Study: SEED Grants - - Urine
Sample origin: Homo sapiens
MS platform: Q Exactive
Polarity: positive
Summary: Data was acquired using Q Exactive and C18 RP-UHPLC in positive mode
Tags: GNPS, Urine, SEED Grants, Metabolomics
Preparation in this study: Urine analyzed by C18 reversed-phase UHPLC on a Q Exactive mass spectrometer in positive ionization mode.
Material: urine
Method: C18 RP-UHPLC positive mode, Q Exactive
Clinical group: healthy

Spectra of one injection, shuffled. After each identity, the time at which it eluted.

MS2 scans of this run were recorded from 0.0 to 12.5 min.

{"Title": 1, "Pepmass": 248.0947, "Z": "1+", "mz_array": [70.0290,74.0239,79.0544,83.0492,86.0964,88.0393,95.0490,107.0491,109.0284,125.0597,132.1018,135.0440,153.0546,171.0651,201.1232,202.1266,231.0684,248.0962], "intensity_array": [0.15,0.09,0.16,0.20,0.69,0.12,0.11,1.00,0.12,0.18,0.27,0.54,0.37,0.70,0.40,0.09,0.97,0.13], "ion": ["","","C6H7+","C5H7O+","","","C6H7O+","C7H7O+","C6H5O2+","C7H9O2+","","C8H7O2+","C8H9O3+","C8H11O4+","","","C10H15O4S+","C10H18NO4S+ (precursor)"]}
Composition C10H18NO4S+; not identified further. (p = 0.97). Eluted at 0.7 min.

{"Title": 2, "Pepmass": 231.1702, "Z": "1+", "mz_array": [55.0547,57.0703,72.0810,84.0444,86.0965,116.0706,126.0912,130.0498,132.1019,134.0599,148.0604,154.0863,184.1330,185.1287,196.1330,214.0974,214.1433,231.1702], "intensity_array": [0.06,0.08,1.00,0.05,0.07,0.05,0.06,0.10,0.05,0.06,0.09,0.06,0.07,0.05,0.08,0.06,0.06,0.12], "ion": ["C4H7+","C4H9+","C4H10N+","C4H6NO+","C5H12N+","C5H10NO2+","C7H12NO+","C5H8NO3+","C6H14NO2+","","","C8H12NO2+","C10H18NO2+","C9H17N2O2+","C11H18NO2+","","C11H20NO3+","C11H23N2O3+ (precursor)"]}
Ion C11H23N2O3+, likely [M+H]+ of C11H22N2O3; structure open. Class: Carboxylic acids and derivatives. (p = 0.99). Eluted at 1.1 min.
Possible structures for C11H22N2O3 [M+H]+ (probability): ValylIsoleucine, CCC(C)C(NC(=O)C(N)C(C)C)C(=O)O: 7%; Valylleucine, CC(C)CC(NC(=O)C(N)C(C)C)C(=O)O: 6%; other: 87%

{"Title": 3, "Pepmass": 272.0921, "Z": "1+", "mz_array": [61.0400,72.0809,85.0285,105.0700,152.0318,167.0565,186.0194,207.0616,211.1080,230.0821,272.0922], "intensity_array": [0.04,0.03,0.05,0.01,0.10,0.02,0.32,0.03,0.07,0.01,1.00], "ion": ["","C4H10N+","C4H5O2+","C8H9+","C5H7NNaO3+","","C5H9NNaO3S+","","","C8H17NNaO3S+","C10H19NNaO4S+ (precursor)"]}
Ion C10H19NNaO4S+, likely [M+Na]+ of C10H19NO4S; structure open. (p = 0.90). Eluted at 1.3 min.
Possible structures for C10H19NO4S [M+Na]+ (probability): N-acetylfelinine*, CC(=O)NC(CSC(C)(C)CCO)C(=O)O: 38%; other: 62%

{"Title": 4, "Pepmass": 247.0742, "Z": "1+", "mz_array": [60.0812,61.0401,76.0218,84.0446,84.0808,85.0285,86.0317,87.0324,88.0394,118.0321,122.0270,134.0601,144.9924,146.0270,163.0025,164.0375,187.0986,188.0733], "intensity_array": [0.12,0.10,0.13,0.06,0.06,1.00,0.17,0.11,0.08,0.11,0.79,0.15,0.05,0.09,0.22,0.25,0.16,0.23], "ion": ["C3H10N+","","C2H6NS+","C4H6NO+","C5H10N+","C4H5O2+","","","C3H6NO2+","C4H8NOS+","C3H8NO2S+","C8H8NO+","","C5H8NO2S+","","C5H10NO3S+","","C8H14NO2S+"]}
Ion C9H15N2O4S+; neutral C9H14N2O4S, RDBE 4; structure open. Eluted at 1.1 min.

{"Title": 5, "Pepmass": 167.0800, "Z": "1+", "mz_array": [67.0545,84.9597,93.0699,107.0854,120.0807,121.0285,121.0760,121.1010,122.0844,124.0505,138.0550,139.0866,139.1226,142.0611,149.0235,149.0709,149.0962,167.0812], "intensity_array": [0.07,0.13,0.09,0.18,0.40,0.07,0.44,0.11,0.07,0.26,0.07,0.15,0.08,0.11,0.10,0.53,0.08,1.00], "ion": ["C5H7+","","C7H9+","","","C7H5O2+","C7H9N2+","","C7H10N2+•","","C7H8NO2+","C7H11N2O+","","","","C8H9N2O+","","C8H11N2O2+ (precursor)"]}
Ion C8H11N2O2+, likely [M+H]+ of C8H10N2O2; structure open. (p = 0.94). Eluted at 1.2 min.

{"Title": 6, "Pepmass": 217.1546, "Z": "1+", "mz_array": [72.0810,76.0395,86.0601,86.0965,95.0855,99.0804,100.0394,101.0232,112.0758,132.1018,135.0802,137.0597,153.0914,154.0864,154.1226,172.0970,200.1280,217.1540], "intensity_array": [0.62,0.12,0.22,0.33,0.20,0.23,0.11,0.18,0.10,0.19,0.11,0.15,0.10,0.28,0.66,0.24,1.00,0.19], "ion": ["C4H10N+","C2H6NO2+","C4H8NO+","C5H12N+","C7H11+","C6H11O+","C4H6NO2+","C4H5O3+","C6H10NO+","C6H14NO2+","C9H11O+","","C9H13O2+","C8H12NO2+","C9H16NO+","C8H14NO3+","C10H18NO3+","C10H21N2O3+ (precursor)"]}
Tentative composition C10H21N2O3+. (p = 0.83). Eluted at 0.9 min.

{"Title": 7, "Pepmass": 206.0447, "Z": "1+", "mz_array": [84.9597,116.9970,118.0650,135.0075,144.0806,144.9920,146.0599,147.0640,147.0916,163.0026,178.0498,179.0532,188.0705,189.0742,206.0447], "intensity_array": [0.10,0.04,0.04,0.05,0.05,0.04,0.28,0.05,0.51,0.15,1.00,0.05,0.35,0.07,0.97], "ion": ["","","C8H8N+","","","","","","","","C9H8NO3+","","","","C10H8NO4+ (precursor)"]}
Ion C10H8NO4+, likely [M+H]+ of C10H7NO4; structure open. (p = 0.97). Eluted at 1.1 min.
Possible structures for C10H7NO4 [M+H]+ (probability): xanthurenic acid, O=C(O)c1cc(O)c2cccc(O)c2n1: 22%; 6-hydroxykynurenic acid, O=C(O)c1cc(=O)c2cc(O)ccc2[nH]1: 4%; other: 74%

{"Title": 8, "Pepmass": 402.1381, "Z": "1+", "mz_array": [70.0654,113.0597,114.0662,123.0440,143.0526,147.0438,149.0598,162.0552,163.0751,191.0702,207.0517,209.0808,210.0838,211.0581,214.0871,225.1095,239.0334,300.0212], "intensity_array": [0.07,0.05,0.26,0.06,0.04,0.05,0.52,0.05,0.09,0.35,0.05,1.00,0.04,0.04,0.16,0.05,0.05,0.06], "ion": ["","C6H9O2+","","C7H7O2+","","C9H7O2+","C9H9O2+","C9H8NO2+","C10H11O2+","C11H11O3+","","C11H13O4+","","","C13H12NO2+","","",""]}
Ion C17H24NO10+, likely [M+NH4]+ of C17H20O10; structure open. (p = 0.94). Eluted at 0.9 min.
Possible structures for C17H20O10 [M+NH4]+ (probability): O=C1CCC(Cc2ccc(O)c(OC3OC(C(=O)O)C(O)C(O)C3O)c2)O1: 18%; O=C1CCC(Cc2ccc(OC3OC(C(=O)O)C(O)C(O)C3O)c(O)c2)O1: 10%; other: 72%

{"Title": 9, "Pepmass": 354.1537, "Z": "1+", "mz_array": [58.0656,60.0812,85.0285,120.0807,144.1020,151.0390,241.1549,354.1546], "intensity_array": [0.04,0.09,0.08,0.05,0.05,1.00,0.07,0.45], "ion": ["C3H8N+","C3H10N+","C4H5O2+","C8H10N+","C7H14NO2+","C8H7O3+","","C17H24NO7+ (precursor)"]}
Composition C17H24NO7+; not identified further. (p = 0.98). Eluted at 1.9 min.

{"Title": 10, "Pepmass": 172.0968, "Z": "1+", "mz_array": [60.0448,69.0702,70.0654,72.0811,74.0239,76.0395,84.0808,97.0648,100.0756,109.0648,111.0804,113.0597,116.0706,126.0913,130.0518,130.0863,154.0863,172.0969], "intensity_array": [0.71,0.37,0.20,0.42,0.86,0.31,0.67,0.24,0.31,0.20,0.45,0.33,0.43,1.00,0.30,0.96,0.67,0.68], "ion": ["C2H6NO+","C5H9+","C4H8N+","C4H10N+","C2H4NO2+","C2H6NO2+","C5H10N+","C6H9O+","C5H10NO+","C7H9O+","C7H11O+","C6H9O2+","C5H10NO2+","C7H12NO+","","C6H12NO2+","C8H12NO2+","C8H14NO3+ (precursor)"]}
Ion C8H14NO3+, likely [M+H]+ of C8H13NO3; structure open. (p = 0.89). Eluted at 0.7 min.

{"Title": 11, "Pepmass": 327.1200, "Z": "1+", "mz_array": [60.0812,72.0811,85.0285,103.0391,105.0377,110.0599,120.0444,132.0444,141.0182,150.0549,151.0584,152.0706,162.0548,164.0197,165.0546,195.0765,198.0549,216.0657], "intensity_array": [0.15,0.08,0.83,0.12,0.13,0.37,1.00,0.19,0.15,0.97,0.16,0.44,0.08,0.19,0.38,0.32,0.24,0.08], "ion": ["C3H10N+","C4H10N+","C4H5O2+","C4H7O3+","","C6H8NO+","C7H6NO+","C8H6NO+","C6H5O4+","C8H8NO2+","","C8H10NO2+","C9H8NO2+","C4H6NO6+","C9H9O3+","C9H11N2O3+","C12H8NO2+","C12H10NO3+"]}
Ion C14H19N2O7+, likely [M+H]+ of C14H18N2O7; structure open. (p = 0.92). Eluted at 1.1 min.

{"Title": 12, "Pepmass": 101.0708, "Z": "1+", "mz_array": [55.0547,56.0500,56.9652,59.0608,61.0401,77.0130,84.0445,86.0181], "intensity_array": [0.06,0.07,0.05,0.05,1.00,0.12,0.21,0.04], "ion": ["","C3H6N+","","C2H7N2+","","","C4H6NO+",""]}
Ion C4H9N2O+, likely [M+H]+ of C4H8N2O; structure open. (p = 0.91). Eluted at 1.6 min.

{"Title": 13, "Pepmass": 138.0912, "Z": "1+", "mz_array": [67.0545,81.0701,91.0542,93.0698,94.0415,94.0651,95.0493,95.0729,95.0854,109.0648,110.0601,110.0964,120.0807,121.0395,122.0361,122.0599,123.0679,138.0913], "intensity_array": [0.06,0.03,0.04,0.12,0.03,0.03,0.03,0.09,0.06,0.03,0.03,0.28,0.11,0.06,0.10,0.03,0.04,1.00], "ion": ["C5H7+","C6H9+","C7H7+","C7H9+","","C6H8N+","C6H7O+","","C7H11+","C7H9O+","C6H8NO+","C7H12N+","C8H10N+","","","C7H8NO+","C7H9NO+•","C8H12NO+ (precursor)"]}
Composition C8H12NO+; not identified further. (p = 1.00). Eluted at 2.0 min.

{"Title": 14, "Pepmass": 545.1400, "Z": "1+", "mz_array": [84.0444,122.0270,130.0499,177.0321,177.9990,188.0706,199.0714,223.0204,231.0431,265.1176,271.0735,285.0528,289.0313,298.0518,317.1124], "intensity_array": [0.20,0.11,1.00,0.13,0.10,0.10,0.16,0.11,0.08,0.06,0.11,0.10,0.09,0.09,0.18], "ion": ["C4H6NO+","C3H8NO2S+","C5H8NO3+","","","C11H10NO2+","C8H11N2O4+","","","C13H17N2O4+","C11H15N2O4S+","","","",""]}
Ion C21H29N4O9S2+, likely [M+H]+ of C21H28N4O9S2; structure open. (p = 0.98). Eluted at 1.7 min.
Possible structures for C21H28N4O9S2 [M+H]+ (probability): NC(CSSCC(NC(=O)CCC(NC(=O)Cc1ccccc1)C(=O)O)C(=O)NCC(=O)O)C(=O)O (in silico): 20%; other: 80%

{"Title": 15, "Pepmass": 436.2288, "Z": "1+", "mz_array": [60.0448,61.0400,74.0603,84.0445,96.0443,114.0662,126.0549,132.1017,138.0549,144.0654,165.0909,168.0658,186.0761,187.1438,204.0865,207.1113,215.1392,233.1494], "intensity_array": [0.13,0.32,0.41,0.33,0.10,0.36,1.00,0.10,0.53,0.52,0.09,0.11,0.55,0.13,0.58,0.15,0.09,0.65], "ion": ["C2H6NO+","","C3H8NO+","C4H6NO+","C5H6NO+","C4H8N3O+","C6H8NO2+","C6H14NO2+","C7H8NO2+","C6H10NO3+","C10H13O2+","C8H10NO3+","C8H12NO4+","C9H19N2O2+","C8H14NO5+","","C10H19N2O3+","C10H21N2O4+"]}
Ion C18H34N3O9+, likely [M+H]+ of C18H33N3O9; structure open. (p = 0.98). Eluted at 0.7 min.
Possible structures for C18H33N3O9 [M+H]+ (probability): CC(=O)NC1C(OC(C)C(N)C(=O)NC(CC(C)C)C(=O)O)OC(CO)C(O)C1O (in silico): 10%; CCC(C)C(NC(=O)C(N)C(C)OC1OC(CO)C(O)C(O)C1NC(C)=O)C(=O)O (in silico): 6%; other: 84%

{"Title": 16, "Pepmass": 266.0653, "Z": "1+", "mz_array": [55.0184,84.9597,120.0442,132.0444,144.9918,162.0547,163.0025,166.0498,177.9670,178.0497,181.0133,192.0652,205.0243,220.0607,247.0859,248.0551,248.0894], "intensity_array": [0.08,0.06,0.07,0.24,0.09,0.07,0.34,1.00,0.04,0.21,0.04,0.11,0.04,0.05,0.15,0.54,0.04], "ion": ["C3H3O+","","C7H6NO+","C8H6NO+","","C9H8NO2+","","C8H8NO3+","","C9H8NO3+","C8H5O5+","C10H10NO3+","","C11H10NO4+","","C12H10NO5+",""]}
Ion C12H12NO6+, likely [M+H]+ of C12H11NO6; structure open. (p = 0.84). Eluted at 1.1 min.

{"Title": 17, "Pepmass": 124.0756, "Z": "1+", "mz_array": [61.0400,63.0442,79.0543,80.0496,81.0700,82.0652,83.0603,95.0490,95.0854,96.0444,96.0681,96.0807,97.0760,106.0650,107.0490,124.0757], "intensity_array": [0.08,0.09,0.14,0.06,0.28,0.47,0.02,0.02,0.02,0.07,0.13,0.15,0.20,0.07,0.03,1.00], "ion": ["","","C6H7+","C5H6N+","C6H9+","C5H8N+","","C6H7O+","","C5H6NO+","","C6H10N+","","C7H8N+","C7H7O+","C7H10NO+ (precursor)"]}
Composition C7H10NO+; not identified further. (p = 0.98). Eluted at 1.9 min.

{"Title": 18, "Pepmass": 166.1226, "Z": "1+", "mz_array": [67.0545,69.0338,79.0543,84.9598,93.0697,96.0443,107.0489,107.0853,119.0853,120.0443,120.0807,121.0652,121.1012,124.0505,142.0611,148.0389,149.0978,166.1226], "intensity_array": [0.06,0.09,0.07,0.20,0.11,0.37,0.07,0.20,0.06,0.06,0.73,0.10,0.08,0.24,0.12,0.06,0.06,1.00], "ion": ["C5H7+","C4H5O+","C6H7+","","C7H9+","C5H6NO+","C7H7O+","C8H11+","C9H11+","","C8H10N+","C8H9O+","C9H13+","","","","","C10H16NO+ (precursor)"]}
Composition C10H16NO+; not identified further. (p = 0.93). Eluted at 1.8 min.

{"Title": 19, "Pepmass": 385.1127, "Z": "1+", "mz_array": [123.0439,131.0492,147.0440,148.1121,149.0597,150.0636,191.0701,209.0808,209.1111], "intensity_array": [0.10,0.13,0.09,0.07,1.00,0.05,0.30,0.62,0.10], "ion": ["C7H7O2+","C9H7O+","C9H7O2+","","C9H9O2+","","C11H11O3+","C11H13O4+",""]}
Composition C17H21O10+; not identified further. (p = 0.99). Eluted at 2.0 min.

{"Title": 20, "Pepmass": 190.0970, "Z": "1+", "mz_array": [61.0400,91.0542,120.0807,130.0499,162.0549,162.1022,190.0973], "intensity_array": [0.04,0.10,1.00,0.04,0.87,0.09,0.43], "ion": ["","C7H7+","C8H10N+","","","C9H12N3+","C10H12N3O+ (precursor)"]}
Composition C10H12N3O+; not identified further. (p = 1.00). Eluted at 1.5 min.

{"Title": 21, "Pepmass": 194.0810, "Z": "1+", "mz_array": [76.0395,91.0542,110.0600,120.0444,135.0439,138.0549,149.0709], "intensity_array": [0.66,1.00,0.05,0.11,0.12,0.07,0.13], "ion": ["C2H6NO2+","C7H7+","C6H8NO+","C7H6NO+","C8H7O2+","C7H8NO2+",""]}
Ion C10H12NO3+, likely [M+H]+ of C10H11NO3; structure open. (p = 0.99). Eluted at 1.8 min.
Possible structures for C10H11NO3 [M+H]+ (probability): Phenylacetylglycine, O=C(O)CNC(=O)Cc1ccccc1: 49%; other: 51%
